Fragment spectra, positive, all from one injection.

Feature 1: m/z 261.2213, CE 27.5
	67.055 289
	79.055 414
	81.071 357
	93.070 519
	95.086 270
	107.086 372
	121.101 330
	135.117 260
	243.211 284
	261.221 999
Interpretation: Ion formula C18H29O+; adduct and structure open.
Peaks:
67.055 = C5H7+
79.055 = C6H7+
81.071 = C6H9+
93.070 = C7H9+
95.086 = C7H11+
107.086 = C8H11+
121.101 = C9H13+
135.117 = C10H15+
243.211 = C18H27+
261.221 = C18H29O+ precursor

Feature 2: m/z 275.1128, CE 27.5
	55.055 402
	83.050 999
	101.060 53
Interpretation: C12H19O7+; most likely C12H18O7 as [M+H]+. No structure assigned. Class: Organooxygen compounds.
Ranked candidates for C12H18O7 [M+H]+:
CC=C(C)C(=O)OC1CC(O)(C(=O)O)CC(O)C1O (in silico): 18%
CCC=CC(=O)OC1CC(O)(C(=O)O)CC(O)C1O (in silico): 3%
something else: 79%
Peaks:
55.055 = C4H7+
83.050 = C5H7O+
101.060 = C5H9O2+

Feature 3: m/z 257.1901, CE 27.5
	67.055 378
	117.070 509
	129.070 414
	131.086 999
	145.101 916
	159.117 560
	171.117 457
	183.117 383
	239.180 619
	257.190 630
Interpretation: Ion formula C18H25O+; adduct and structure open.
Peaks:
67.055 = C5H7+
117.070 = C9H9+
129.070 = C10H9+
131.086 = C10H11+
145.101 = C11H13+
159.117 = C12H15+
171.117 = C13H15+
183.117 = C14H15+
239.180 = C18H23+
257.190 = C18H25O+ precursor

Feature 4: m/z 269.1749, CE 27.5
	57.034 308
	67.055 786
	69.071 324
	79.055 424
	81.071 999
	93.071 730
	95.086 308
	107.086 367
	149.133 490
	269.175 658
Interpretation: Ion formula C15H25O4+; adduct and structure open.
Peaks:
57.034 = C3H5O+
67.055 = C5H7+
69.071 = C5H9+
79.055 = C6H7+
81.071 = C6H9+
93.071 = C7H9+
95.086 = C7H11+
107.086 = C8H11+
149.133 = C11H17+
269.175 = C15H25O4+ precursor

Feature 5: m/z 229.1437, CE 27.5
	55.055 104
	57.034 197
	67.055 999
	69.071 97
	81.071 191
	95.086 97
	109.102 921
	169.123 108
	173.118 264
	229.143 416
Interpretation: C12H21O4+; most likely C12H20O4 as [M+H]+. No structure assigned.
Peaks:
55.055 = C4H7+
57.034 = C3H5O+
67.055 = C5H7+
69.071 = C5H9+
81.071 = C6H9+
95.086 = C7H11+
109.102 = C8H13+
169.123 = C10H17O2+
173.118 = C9H17O3+
229.143 = C12H21O4+ precursor

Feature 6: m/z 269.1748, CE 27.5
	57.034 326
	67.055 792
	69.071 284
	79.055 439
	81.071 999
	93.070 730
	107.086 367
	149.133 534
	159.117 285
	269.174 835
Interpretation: Ion formula C15H25O4+; adduct and structure open.
Peaks:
57.034 = C3H5O+
67.055 = C5H7+
69.071 = C5H9+
79.055 = C6H7+
81.071 = C6H9+
93.070 = C7H9+
107.086 = C8H11+
149.133 = C11H17+
159.117 = C12H15+
269.174 = C15H25O4+ precursor

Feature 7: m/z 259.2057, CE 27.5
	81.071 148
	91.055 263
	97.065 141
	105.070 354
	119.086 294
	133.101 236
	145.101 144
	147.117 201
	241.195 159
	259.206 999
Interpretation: Ion formula C18H27O+; adduct and structure open. Class: Fatty Acyls.
Peaks:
81.071 = C6H9+
91.055 = C7H7+
97.065 = C6H9O+
105.070 = C8H9+
119.086 = C9H11+
133.101 = C10H13+
145.101 = C11H13+
147.117 = C11H15+
241.195 = C18H25+
259.206 = C18H27O+ precursor

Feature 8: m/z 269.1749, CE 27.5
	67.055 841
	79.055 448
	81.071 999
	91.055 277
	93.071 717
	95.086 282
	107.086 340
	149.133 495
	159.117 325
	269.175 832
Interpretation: Ion formula C15H25O4+; adduct and structure open.
Peaks:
67.055 = C5H7+
79.055 = C6H7+
81.071 = C6H9+
91.055 = C7H7+
93.071 = C7H9+
95.086 = C7H11+
107.086 = C8H11+
149.133 = C11H17+
159.117 = C12H15+
269.175 = C15H25O4+ precursor

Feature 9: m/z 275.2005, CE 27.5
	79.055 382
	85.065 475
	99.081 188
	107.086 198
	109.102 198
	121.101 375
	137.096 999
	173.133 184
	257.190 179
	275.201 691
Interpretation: Ion formula C18H27O2+; adduct and structure open.
Ranked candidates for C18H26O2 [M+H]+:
CC(=O)CCC=C(C)C=CC1C(C)=CC(=O)CC1(C)C: 6%
CC(=O)C=CC=C(C)C=CC1=C(C)C(O)CCC1(C)C: 4%
CC(=O)C=CC=C(C)C=CC12OC1(C)CCCC2(C)C: 4%
something else: 86%
Peaks:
79.055 = C6H7+
85.065 = C5H9O+
99.081 = C6H11O+
107.086 = C8H11+
109.102 = C8H13+
121.101 = C9H13+
137.096 = C9H13O+
173.133 = C13H17+
257.190 = C18H25O+
275.201 = C18H27O2+ precursor

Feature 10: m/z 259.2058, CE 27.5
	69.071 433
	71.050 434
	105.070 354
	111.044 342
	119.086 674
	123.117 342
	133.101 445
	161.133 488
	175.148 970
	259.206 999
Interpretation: Ion formula C18H27O+; adduct and structure open.
Peaks:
69.071 = C5H9+
71.050 = C4H7O+
105.070 = C8H9+
119.086 = C9H11+
123.117 = C9H15+
133.101 = C10H13+
161.133 = C12H17+
175.148 = C13H19+
259.206 = C18H27O+ precursor

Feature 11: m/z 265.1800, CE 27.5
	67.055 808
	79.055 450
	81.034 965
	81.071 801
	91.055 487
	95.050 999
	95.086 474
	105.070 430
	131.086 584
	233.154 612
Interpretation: Ion formula C16H25O3+; adduct and structure open.
Peaks:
67.055 = C5H7+
79.055 = C6H7+
81.034 = C5H5O+
81.071 = C6H9+
91.055 = C7H7+
95.050 = C6H7O+
95.086 = C7H11+
105.070 = C8H9+
131.086 = C10H11+
233.154 = C15H21O2+

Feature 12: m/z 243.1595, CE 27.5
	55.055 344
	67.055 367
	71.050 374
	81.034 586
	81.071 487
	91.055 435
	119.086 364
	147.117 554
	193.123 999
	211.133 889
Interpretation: C13H23O4+; most likely C13H22O4 as [M+H]+. No structure assigned.
Peaks:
55.055 = C4H7+
67.055 = C5H7+
71.050 = C4H7O+
81.034 = C5H5O+
81.071 = C6H9+
91.055 = C7H7+
119.086 = C9H11+
147.117 = C11H15+
193.123 = C12H17O2+
211.133 = C12H19O3+

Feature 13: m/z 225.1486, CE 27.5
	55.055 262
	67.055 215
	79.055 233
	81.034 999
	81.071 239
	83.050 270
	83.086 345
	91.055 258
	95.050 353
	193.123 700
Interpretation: C13H21O3+; most likely C13H20O3 as [M+H]+. No structure assigned.
Ranked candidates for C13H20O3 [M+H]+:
methyl 8-(furan-2-yl)octanoate, COC(=O)CCCCCCCc1ccco1: 35%
something else: 65%
Peaks:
55.055 = C4H7+
67.055 = C5H7+
79.055 = C6H7+
81.034 = C5H5O+
81.071 = C6H9+
83.050 = C5H7O+
83.086 = C6H11+
91.055 = C7H7+
95.050 = C6H7O+
193.123 = C12H17O2+

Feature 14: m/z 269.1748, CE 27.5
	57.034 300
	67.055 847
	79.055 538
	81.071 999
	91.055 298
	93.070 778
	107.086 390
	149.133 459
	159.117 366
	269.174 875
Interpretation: Ion formula C15H25O4+; adduct and structure open.
Peaks:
57.034 = C3H5O+
67.055 = C5H7+
79.055 = C6H7+
81.071 = C6H9+
91.055 = C7H7+
93.070 = C7H9+
107.086 = C8H11+
149.133 = C11H17+
159.117 = C12H15+
269.174 = C15H25O4+ precursor

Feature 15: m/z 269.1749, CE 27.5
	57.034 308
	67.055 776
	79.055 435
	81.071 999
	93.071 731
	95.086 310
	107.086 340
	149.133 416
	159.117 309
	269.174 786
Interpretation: Ion formula C15H25O4+; adduct and structure open.
Peaks:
57.034 = C3H5O+
67.055 = C5H7+
79.055 = C6H7+
81.071 = C6H9+
93.071 = C7H9+
95.086 = C7H11+
107.086 = C8H11+
149.133 = C11H17+
159.117 = C12H15+
269.174 = C15H25O4+ precursor

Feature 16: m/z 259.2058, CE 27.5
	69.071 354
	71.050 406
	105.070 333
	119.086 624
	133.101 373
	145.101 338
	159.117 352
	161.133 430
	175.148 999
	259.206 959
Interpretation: Ion formula C18H27O+; adduct and structure open.
Peaks:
69.071 = C5H9+
71.050 = C4H7O+
105.070 = C8H9+
119.086 = C9H11+
133.101 = C10H13+
145.101 = C11H13+
159.117 = C12H15+
161.133 = C12H17+
175.148 = C13H19+
259.206 = C18H27O+ precursor

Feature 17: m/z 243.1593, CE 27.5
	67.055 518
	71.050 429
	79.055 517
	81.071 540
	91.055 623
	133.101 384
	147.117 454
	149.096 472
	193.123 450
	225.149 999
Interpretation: C13H23O4+; most likely C13H22O4 as [M+H]+. No structure assigned.
Peaks:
67.055 = C5H7+
71.050 = C4H7O+
79.055 = C6H7+
81.071 = C6H9+
91.055 = C7H7+
133.101 = C10H13+
147.117 = C11H15+
149.096 = C10H13O+
193.123 = C12H17O2+
225.149 = C13H21O3+

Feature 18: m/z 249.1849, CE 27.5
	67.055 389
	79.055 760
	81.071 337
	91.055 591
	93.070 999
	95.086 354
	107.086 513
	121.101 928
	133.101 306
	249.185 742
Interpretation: Ion formula C16H25O2+; adduct and structure open.
Peaks:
67.055 = C5H7+
79.055 = C6H7+
81.071 = C6H9+
91.055 = C7H7+
93.070 = C7H9+
95.086 = C7H11+
107.086 = C8H11+
121.101 = C9H13+
133.101 = C10H13+
249.185 = C16H25O2+ precursor

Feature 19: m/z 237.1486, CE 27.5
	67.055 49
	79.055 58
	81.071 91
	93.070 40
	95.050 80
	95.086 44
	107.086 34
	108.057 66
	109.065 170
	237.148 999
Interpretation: Ion formula C14H21O3+; adduct and structure open.
Peaks:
67.055 = C5H7+
79.055 = C6H7+
81.071 = C6H9+
93.070 = C7H9+
95.050 = C6H7O+
95.086 = C7H11+
107.086 = C8H11+
108.057 = C7H8O+•
109.065 = C7H9O+
237.148 = C14H21O3+ precursor

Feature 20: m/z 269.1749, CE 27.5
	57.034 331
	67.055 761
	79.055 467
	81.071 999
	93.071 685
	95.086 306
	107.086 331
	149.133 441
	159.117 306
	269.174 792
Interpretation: Ion formula C15H25O4+; adduct and structure open.
Peaks:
57.034 = C3H5O+
67.055 = C5H7+
79.055 = C6H7+
81.071 = C6H9+
93.071 = C7H9+
95.086 = C7H11+
107.086 = C8H11+
149.133 = C11H17+
159.117 = C12H15+
269.174 = C15H25O4+ precursor

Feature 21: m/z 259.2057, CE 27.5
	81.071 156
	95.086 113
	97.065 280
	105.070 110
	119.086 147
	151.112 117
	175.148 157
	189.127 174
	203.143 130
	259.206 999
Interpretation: Ion formula C18H27O+; adduct and structure open.
Ranked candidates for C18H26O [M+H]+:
C=C(C)C1CCC2(C)CCC3(C)CCC(=O)C=C3C12: 17%
something else: 83%
Peaks:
81.071 = C6H9+
95.086 = C7H11+
97.065 = C6H9O+
105.070 = C8H9+
119.086 = C9H11+
151.112 = C10H15O+
175.148 = C13H19+
189.127 = C13H17O+
203.143 = C14H19O+
259.206 = C18H27O+ precursor

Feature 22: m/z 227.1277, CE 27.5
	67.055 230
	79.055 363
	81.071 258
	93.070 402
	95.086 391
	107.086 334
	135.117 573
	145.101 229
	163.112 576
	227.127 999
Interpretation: C12H19O4+; most likely C12H18O4 as [M+H]+. No structure assigned.
Peaks:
67.055 = C5H7+
79.055 = C6H7+
81.071 = C6H9+
93.070 = C7H9+
95.086 = C7H11+
107.086 = C8H11+
135.117 = C10H15+
145.101 = C11H13+
163.112 = C11H15O+
227.127 = C12H19O4+ precursor

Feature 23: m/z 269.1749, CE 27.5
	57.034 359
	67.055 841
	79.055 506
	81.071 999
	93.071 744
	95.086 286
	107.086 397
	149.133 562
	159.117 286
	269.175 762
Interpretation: Ion formula C15H25O4+; adduct and structure open.
Peaks:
57.034 = C3H5O+
67.055 = C5H7+
79.055 = C6H7+
81.071 = C6H9+
93.071 = C7H9+
95.086 = C7H11+
107.086 = C8H11+
149.133 = C11H17+
159.117 = C12H15+
269.175 = C15H25O4+ precursor

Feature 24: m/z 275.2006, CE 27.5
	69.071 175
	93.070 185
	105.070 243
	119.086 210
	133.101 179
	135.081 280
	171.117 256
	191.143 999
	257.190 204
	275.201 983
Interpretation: Ion formula C18H27O2+; adduct and structure open.
Peaks:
69.071 = C5H9+
93.070 = C7H9+
105.070 = C8H9+
119.086 = C9H11+
133.101 = C10H13+
135.081 = C9H11O+
171.117 = C13H15+
191.143 = C13H19O+
257.190 = C18H25O+
275.201 = C18H27O2+ precursor

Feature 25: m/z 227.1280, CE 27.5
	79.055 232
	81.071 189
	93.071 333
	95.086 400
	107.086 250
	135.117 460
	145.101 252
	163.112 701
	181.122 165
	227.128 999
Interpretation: C12H19O4+; most likely C12H18O4 as [M+H]+. No structure assigned.
Peaks:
79.055 = C6H7+
81.071 = C6H9+
93.071 = C7H9+
95.086 = C7H11+
107.086 = C8H11+
135.117 = C10H15+
145.101 = C11H13+
163.112 = C11H15O+
181.122 = C11H17O2+
227.128 = C12H19O4+ precursor

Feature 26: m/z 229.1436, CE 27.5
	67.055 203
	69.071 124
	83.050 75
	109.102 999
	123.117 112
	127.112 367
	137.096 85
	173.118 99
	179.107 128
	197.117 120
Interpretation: C12H21O4+; most likely C12H20O4 as [M+H]+. No structure assigned. Class: Keto acids and derivatives.
Peaks:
67.055 = C5H7+
69.071 = C5H9+
83.050 = C5H7O+
109.102 = C8H13+
123.117 = C9H15+
127.112 = C8H15O+
137.096 = C9H13O+
173.118 = C9H17O3+
179.107 = C11H15O2+
197.117 = C11H17O3+

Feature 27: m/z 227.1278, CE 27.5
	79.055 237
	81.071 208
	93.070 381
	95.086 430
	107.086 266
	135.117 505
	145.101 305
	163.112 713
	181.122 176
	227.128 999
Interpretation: C12H19O4+; most likely C12H18O4 as [M+H]+. No structure assigned.
Peaks:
79.055 = C6H7+
81.071 = C6H9+
93.070 = C7H9+
95.086 = C7H11+
107.086 = C8H11+
135.117 = C10H15+
145.101 = C11H13+
163.112 = C11H15O+
181.122 = C11H17O2+
227.128 = C12H19O4+ precursor

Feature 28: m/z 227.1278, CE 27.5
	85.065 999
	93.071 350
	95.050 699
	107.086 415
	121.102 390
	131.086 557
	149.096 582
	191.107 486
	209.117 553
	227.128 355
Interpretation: Ion C12H19O4+; neutral C12H18O4, RDBE 4; structure open.
Peaks:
85.065 = C5H9O+
93.071 = C7H9+
95.050 = C6H7O+
107.086 = C8H11+
121.102 = C9H13+
131.086 = C10H11+
149.096 = C10H13O+
191.107 = C12H15O2+
209.117 = C12H17O3+
227.128 = C12H19O4+ precursor

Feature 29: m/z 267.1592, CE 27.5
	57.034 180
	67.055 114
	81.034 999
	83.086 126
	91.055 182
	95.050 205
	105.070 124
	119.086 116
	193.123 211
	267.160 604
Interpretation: Ion formula C15H23O4+; adduct and structure open.
Peaks:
57.034 = C3H5O+
67.055 = C5H7+
81.034 = C5H5O+
83.086 = C6H11+
91.055 = C7H7+
95.050 = C6H7O+
105.070 = C8H9+
119.086 = C9H11+
193.123 = C12H17O2+
267.160 = C15H23O4+ precursor

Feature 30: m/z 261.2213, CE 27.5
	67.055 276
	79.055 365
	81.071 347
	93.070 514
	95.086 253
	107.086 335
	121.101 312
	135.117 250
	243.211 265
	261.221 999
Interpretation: Ion formula C18H29O+; adduct and structure open.
Peaks:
67.055 = C5H7+
79.055 = C6H7+
81.071 = C6H9+
93.070 = C7H9+
95.086 = C7H11+
107.086 = C8H11+
121.101 = C9H13+
135.117 = C10H15+
243.211 = C18H27+
261.221 = C18H29O+ precursor

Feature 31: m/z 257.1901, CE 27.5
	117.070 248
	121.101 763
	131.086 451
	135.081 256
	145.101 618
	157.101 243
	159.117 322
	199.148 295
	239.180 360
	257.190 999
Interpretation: Ion formula C18H25O+; adduct and structure open.
Peaks:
117.070 = C9H9+
121.101 = C9H13+
131.086 = C10H11+
135.081 = C9H11O+
145.101 = C11H13+
157.101 = C12H13+
159.117 = C12H15+
199.148 = C15H19+
239.180 = C18H23+
257.190 = C18H25O+ precursor

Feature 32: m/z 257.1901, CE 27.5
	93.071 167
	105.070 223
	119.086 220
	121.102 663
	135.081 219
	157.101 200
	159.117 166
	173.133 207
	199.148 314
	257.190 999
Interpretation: Ion formula C18H25O+; adduct and structure open.
Peaks:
93.071 = C7H9+
105.070 = C8H9+
119.086 = C9H11+
121.102 = C9H13+
135.081 = C9H11O+
157.101 = C12H13+
159.117 = C12H15+
173.133 = C13H17+
199.148 = C15H19+
257.190 = C18H25O+ precursor

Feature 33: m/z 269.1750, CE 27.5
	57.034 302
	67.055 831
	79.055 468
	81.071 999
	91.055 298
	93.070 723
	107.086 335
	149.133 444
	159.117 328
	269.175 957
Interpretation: Ion formula C15H25O4+; adduct and structure open.
Peaks:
57.034 = C3H5O+
67.055 = C5H7+
79.055 = C6H7+
81.071 = C6H9+
91.055 = C7H7+
93.070 = C7H9+
107.086 = C8H11+
149.133 = C11H17+
159.117 = C12H15+
269.175 = C15H25O4+ precursor

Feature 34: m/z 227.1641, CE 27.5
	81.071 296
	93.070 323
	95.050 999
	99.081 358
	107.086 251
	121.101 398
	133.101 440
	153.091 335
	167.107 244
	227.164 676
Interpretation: C13H23O3+; most likely C13H22O3 as [M+H]+. No structure assigned.
Peaks:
81.071 = C6H9+
93.070 = C7H9+
95.050 = C6H7O+
99.081 = C6H11O+
107.086 = C8H11+
121.101 = C9H13+
133.101 = C10H13+
153.091 = C9H13O2+
167.107 = C10H15O2+
227.164 = C13H23O3+ precursor

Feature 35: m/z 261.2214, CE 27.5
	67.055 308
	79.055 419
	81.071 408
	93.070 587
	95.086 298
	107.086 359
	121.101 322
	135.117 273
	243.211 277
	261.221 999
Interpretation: Ion formula C18H29O+; adduct and structure open.
Peaks:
67.055 = C5H7+
79.055 = C6H7+
81.071 = C6H9+
93.070 = C7H9+
95.086 = C7H11+
107.086 = C8H11+
121.101 = C9H13+
135.117 = C10H15+
243.211 = C18H27+
261.221 = C18H29O+ precursor

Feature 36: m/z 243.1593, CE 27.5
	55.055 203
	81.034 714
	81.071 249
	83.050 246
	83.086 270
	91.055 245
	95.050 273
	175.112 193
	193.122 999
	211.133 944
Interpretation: C13H23O4+; most likely C13H22O4 as [M+H]+. No structure assigned.
Peaks:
55.055 = C4H7+
81.034 = C5H5O+
81.071 = C6H9+
83.050 = C5H7O+
83.086 = C6H11+
91.055 = C7H7+
95.050 = C6H7O+
175.112 = C12H15O+
193.122 = C12H17O2+
211.133 = C12H19O3+

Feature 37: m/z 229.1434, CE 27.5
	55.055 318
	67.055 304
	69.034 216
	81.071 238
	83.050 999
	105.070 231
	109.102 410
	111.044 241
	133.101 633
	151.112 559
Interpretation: C12H21O4+; most likely C12H20O4 as [M+H]+. No structure assigned.
Peaks:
55.055 = C4H7+
67.055 = C5H7+
69.034 = C4H5O+
81.071 = C6H9+
83.050 = C5H7O+
105.070 = C8H9+
109.102 = C8H13+
111.044 = C6H7O2+
133.101 = C10H13+
151.112 = C10H15O+

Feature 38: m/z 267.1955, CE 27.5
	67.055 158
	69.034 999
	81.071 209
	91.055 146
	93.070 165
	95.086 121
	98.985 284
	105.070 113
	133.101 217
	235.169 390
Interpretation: C16H27O3+; most likely C16H26O3 as [M+H]+. No structure assigned.
Peaks:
67.055 = C5H7+
69.034 = C4H5O+
81.071 = C6H9+
91.055 = C7H7+
93.070 = C7H9+
95.086 = C7H11+
105.070 = C8H9+
133.101 = C10H13+
235.169 = C15H23O2+

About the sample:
Species named by the depositors: Calystegia hederacea
Instrument: Q Exactive
Project: Reference metabolome of Calystegia hederacea, several tissues, redundant spectra removed
